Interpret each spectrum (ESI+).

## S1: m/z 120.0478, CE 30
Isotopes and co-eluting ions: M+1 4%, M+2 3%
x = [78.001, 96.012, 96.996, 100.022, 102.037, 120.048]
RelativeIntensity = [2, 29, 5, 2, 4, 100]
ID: Unassigned. Eluted at 17.8 min.

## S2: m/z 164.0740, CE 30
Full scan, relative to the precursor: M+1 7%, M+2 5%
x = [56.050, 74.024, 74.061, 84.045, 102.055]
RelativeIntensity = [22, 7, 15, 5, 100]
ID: Level 2: S-methylmethionine | C6H14NO2S | [M]+ | C[S+](C)CCC(N)C(=O)O A positional isomer or stereoisomer could give the same spectrum. Belongs to Organic acids and derivatives > Carboxylic acids and derivatives. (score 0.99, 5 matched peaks). Eluted at 17.8 min.
Fragment ions: 102.055 = C4H8NO2+ (piece *CCC(N)C(=O)O); 84.045 = C4H6NO+ loss of C2H8OS; 74.061 = C3H8NO+ loss of C3H6OS; 74.024 = C2H4NO2+ loss of C4H10S; 56.050 = C3H6N+

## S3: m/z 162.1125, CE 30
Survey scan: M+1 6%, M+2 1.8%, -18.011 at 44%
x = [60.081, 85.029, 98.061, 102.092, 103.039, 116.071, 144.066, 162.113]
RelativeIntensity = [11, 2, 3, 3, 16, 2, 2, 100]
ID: The ion is C7H16NO3+. Eluted at 17.8 min.
Fragment ions: 162.113 = C7H16NO3+ (precursor); 116.071 = C5H10NO2+ loss of C2H6O; 103.039 = C4H7O3+ loss of C3H9N; 102.092 = C5H12NO+ loss of C2H4O2; 98.061 = C5H8NO+ loss of C2H8O2; 85.029 = C4H5O2+ loss of C3H11NO; 60.081 = C3H10N+

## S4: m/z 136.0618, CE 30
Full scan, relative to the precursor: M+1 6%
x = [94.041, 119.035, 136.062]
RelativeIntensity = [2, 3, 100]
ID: The ion is C5H6N5+. Eluted at 17.9 min.
Fragment ions: 136.062 = C5H6N5+ (precursor); 119.035 = C5H3N4+ loss of NH3; 94.041 = C4H4N3+ loss of CH2N2

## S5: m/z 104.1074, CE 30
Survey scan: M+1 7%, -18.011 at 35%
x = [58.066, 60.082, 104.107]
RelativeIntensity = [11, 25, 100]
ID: C5H14NO, seen as [M]+; assigned to Choline, C[N+](C)(C)CCO. Class: Organonitrogen compounds. Eluted at 17.9 min.
Candidates for C5H14NO [M]+, with the chance of each: Choline, C[N+](C)(C)CCO, p=93%; none of these, p=7%
Fragment ions: 104.107 = C5H14NO+ (precursor); 60.082 = C3H10N+ protonated trimethylamine; 58.066 = C3H8N+ dimethyliminium

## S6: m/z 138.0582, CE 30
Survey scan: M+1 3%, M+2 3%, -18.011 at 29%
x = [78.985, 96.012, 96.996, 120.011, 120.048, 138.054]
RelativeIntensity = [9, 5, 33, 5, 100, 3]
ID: Unknown. Eluted at 17.9 min.

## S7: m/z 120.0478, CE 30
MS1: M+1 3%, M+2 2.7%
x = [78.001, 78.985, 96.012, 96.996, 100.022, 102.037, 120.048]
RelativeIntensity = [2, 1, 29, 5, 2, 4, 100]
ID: Unknown. Eluted at 17.9 min.

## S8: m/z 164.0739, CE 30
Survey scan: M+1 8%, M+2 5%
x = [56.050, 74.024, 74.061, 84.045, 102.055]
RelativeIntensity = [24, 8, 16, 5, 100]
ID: S-methylmethionine, C6H14NO2S, [M]+, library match (level 2). SMILES C[S+](C)CCC(N)C(=O)O Stereochemistry is not determined. Compound class: Carboxylic acids and derivatives. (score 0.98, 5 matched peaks). Eluted at 17.9 min.
Fragment ions: 102.055 = C4H8NO2+ (piece *CCC(N)C(=O)O); 84.045 = C4H6NO+ loss of C2H8OS; 74.061 = C3H8NO+ loss of C3H6OS; 74.024 = C2H4NO2+ loss of C4H10S; 56.050 = C3H6N+

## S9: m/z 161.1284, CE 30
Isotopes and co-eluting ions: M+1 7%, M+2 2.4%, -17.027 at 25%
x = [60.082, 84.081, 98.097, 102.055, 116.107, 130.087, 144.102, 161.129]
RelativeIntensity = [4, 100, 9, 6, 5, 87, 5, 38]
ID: N-Methyllysine, C7H16N2O2, [M+H]+, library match (level 2). SMILES CNCCCCC(N)C(=O)O Regioisomers cannot be ruled out by MS2. (Organic acids and derivatives / Carboxylic acids and derivatives). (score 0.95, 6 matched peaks). Eluted at 17.9 min.
Fragment ions: 161.129 = C7H17N2O2+ (precursor); 144.102 = C7H14NO2+ loss of NH3; 130.087 = C6H12NO2+ loss of CH5N; 116.107 = C6H14NO+ loss of CH3NO; 98.097 = C6H12N+ loss of CH5NO2; 84.081 = C5H10N+ loss of C2H7NO2

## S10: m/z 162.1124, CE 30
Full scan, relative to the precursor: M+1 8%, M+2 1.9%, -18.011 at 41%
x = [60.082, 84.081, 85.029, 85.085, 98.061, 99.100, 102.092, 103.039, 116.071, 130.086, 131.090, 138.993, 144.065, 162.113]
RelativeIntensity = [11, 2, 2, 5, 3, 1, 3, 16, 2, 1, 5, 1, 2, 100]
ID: The ion is C7H16NO3+. Eluted at 17.9 min.
Fragment ions: 162.113 = C7H16NO3+ (precursor); 130.086 = C6H12NO2+ loss of CH4O; 116.071 = C5H10NO2+ loss of C2H6O; 103.039 = C4H7O3+ loss of C3H9N; 102.092 = C5H12NO+ loss of C2H4O2; 98.061 = C5H8NO+ loss of C2H8O2; 85.029 = C4H5O2+ loss of C3H11NO; 84.081 = C5H10N+ loss of C2H6O3; 60.082 = C3H10N+

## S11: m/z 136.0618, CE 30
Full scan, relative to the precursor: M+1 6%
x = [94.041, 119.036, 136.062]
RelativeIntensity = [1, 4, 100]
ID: The ion is C5H6N5+. Eluted at 17.9 min.
Fragment ions: 136.062 = C5H6N5+ (precursor); 119.036 = C5H3N4+ loss of NH3; 94.041 = C4H4N3+ loss of CH2N2

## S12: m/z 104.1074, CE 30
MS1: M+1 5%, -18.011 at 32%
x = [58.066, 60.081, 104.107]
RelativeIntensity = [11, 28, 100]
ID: C5H14NO, seen as [M]+; assigned to Choline, C[N+](C)(C)CCO. Class: Organonitrogen compounds. Eluted at 17.9 min.
Candidates for C5H14NO [M]+, with the chance of each: Choline, C[N+](C)(C)CCO, p=93%; none of these, p=7%
Fragment ions: 104.107 = C5H14NO+ (precursor); 60.081 = C3H10N+ protonated trimethylamine; 58.066 = C3H8N+ dimethyliminium

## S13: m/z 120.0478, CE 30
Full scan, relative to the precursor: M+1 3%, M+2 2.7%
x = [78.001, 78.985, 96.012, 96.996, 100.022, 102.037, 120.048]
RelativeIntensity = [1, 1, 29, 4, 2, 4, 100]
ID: No annotation. Eluted at 18.0 min.

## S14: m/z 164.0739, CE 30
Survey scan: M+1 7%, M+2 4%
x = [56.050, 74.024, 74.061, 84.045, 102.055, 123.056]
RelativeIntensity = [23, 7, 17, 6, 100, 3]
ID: S-methylmethionine, C6H14NO2S, [M]+, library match (level 2). SMILES C[S+](C)CCC(N)C(=O)O. (Carboxylic acids and derivatives). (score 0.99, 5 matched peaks). Eluted at 18.0 min.
Fragment ions: 102.055 = C4H8NO2+ (piece *CCC(N)C(=O)O); 84.045 = C4H6NO+ loss of C2H8OS; 74.061 = C3H8NO+ loss of C3H6OS; 74.024 = C2H4NO2+ loss of C4H10S; 56.050 = C3H6N+

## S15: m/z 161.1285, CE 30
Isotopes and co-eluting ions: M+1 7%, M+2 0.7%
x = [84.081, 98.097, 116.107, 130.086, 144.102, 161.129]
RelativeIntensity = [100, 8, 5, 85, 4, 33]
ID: Neutral formula C7H16N2O2 ([M+H]+); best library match N-Methyllysine, SMILES CNCCCCC(N)C(=O)O. Stereochemistry is not determined. (Organic acids and derivatives > Carboxylic acids and derivatives). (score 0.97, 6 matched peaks). Eluted at 18.0 min.
Fragment ions: 161.129 = C7H17N2O2+ (precursor); 144.102 = C7H14NO2+ loss of NH3; 130.086 = C6H12NO2+ loss of CH5N; 116.107 = C6H14NO+ loss of CH3NO; 98.097 = C6H12N+ loss of CH5NO2; 84.081 = C5H10N+ loss of C2H7NO2

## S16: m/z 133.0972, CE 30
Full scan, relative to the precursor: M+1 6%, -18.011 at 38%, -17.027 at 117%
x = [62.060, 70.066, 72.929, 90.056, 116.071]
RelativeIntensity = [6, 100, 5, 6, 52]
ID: The ion is C5H13N2O2+. Class: Carboxylic acids and derivatives. Eluted at 18.0 min.
Fragment ions: 116.071 = C5H10NO2+ loss of NH3; 90.056 = C3H8NO2+ loss of C2H5N; 70.066 = C4H8N+ loss of CH5NO2; 62.060 = C2H8NO+ loss of C3H5NO

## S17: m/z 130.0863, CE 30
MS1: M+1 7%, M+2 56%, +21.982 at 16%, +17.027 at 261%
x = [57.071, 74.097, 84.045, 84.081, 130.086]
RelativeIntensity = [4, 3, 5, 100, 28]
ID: The ion is C6H12NO2+. Possibly formed in the source. Eluted at 18.0 min.
Fragment ions: 130.086 = C6H12NO2+ (precursor); 84.081 = C5H10N+ loss of CH2O2; 84.045 = C4H6NO+ loss of C2H6O; 57.071 = C4H9+ loss of C2H3NO2

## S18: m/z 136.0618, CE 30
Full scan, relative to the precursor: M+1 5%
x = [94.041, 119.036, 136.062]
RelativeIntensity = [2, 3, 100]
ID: The ion is C5H6N5+. Eluted at 18.0 min.
Fragment ions: 136.062 = C5H6N5+ (precursor); 119.036 = C5H3N4+ loss of NH3; 94.041 = C4H4N3+ loss of CH2N2

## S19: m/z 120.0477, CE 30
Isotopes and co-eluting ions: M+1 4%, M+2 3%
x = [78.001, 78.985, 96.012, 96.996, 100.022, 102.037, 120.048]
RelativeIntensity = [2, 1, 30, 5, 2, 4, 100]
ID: Not annotated. Eluted at 18.0 min.

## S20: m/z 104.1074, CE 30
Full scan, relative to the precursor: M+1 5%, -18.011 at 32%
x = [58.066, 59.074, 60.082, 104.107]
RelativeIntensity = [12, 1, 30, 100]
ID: C5H14NO, seen as [M]+; assigned to Choline, C[N+](C)(C)CCO. Class: Organonitrogen compounds. Eluted at 18.0 min.
Candidates for C5H14NO [M]+, with the chance of each: Choline, C[N+](C)(C)CCO, p=93%; none of these, p=7%
Fragment ions: 104.107 = C5H14NO+ (precursor); 60.082 = C3H10N+ protonated trimethylamine; 58.066 = C3H8N+ dimethyliminium

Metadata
Source: Mus musculus
Acquired on: Thermo Q Exactive HF-X Orbitrap
Material: Liver
Method: HILIC positive mode
Genotype: hepatic Pptc7 knockout
Treatment: fasting 18 h
Extract: acetonitrile/methanol/water 4/4/2
This injection: chromatography: HILIC; Merck ZIC-HILIC (2.1x100 mm, 3.5 μm)
Study: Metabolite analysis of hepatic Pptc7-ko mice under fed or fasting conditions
